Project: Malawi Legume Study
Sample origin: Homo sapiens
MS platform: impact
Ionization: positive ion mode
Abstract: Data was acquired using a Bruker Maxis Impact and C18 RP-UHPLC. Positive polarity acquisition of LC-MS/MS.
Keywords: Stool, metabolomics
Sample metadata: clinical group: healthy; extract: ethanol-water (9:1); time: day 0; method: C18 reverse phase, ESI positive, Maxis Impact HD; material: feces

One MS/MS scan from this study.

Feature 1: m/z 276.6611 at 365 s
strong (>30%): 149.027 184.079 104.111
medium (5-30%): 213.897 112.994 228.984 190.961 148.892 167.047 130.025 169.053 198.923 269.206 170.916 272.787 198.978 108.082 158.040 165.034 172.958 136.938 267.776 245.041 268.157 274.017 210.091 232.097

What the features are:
1 (276.6611): Unknown.
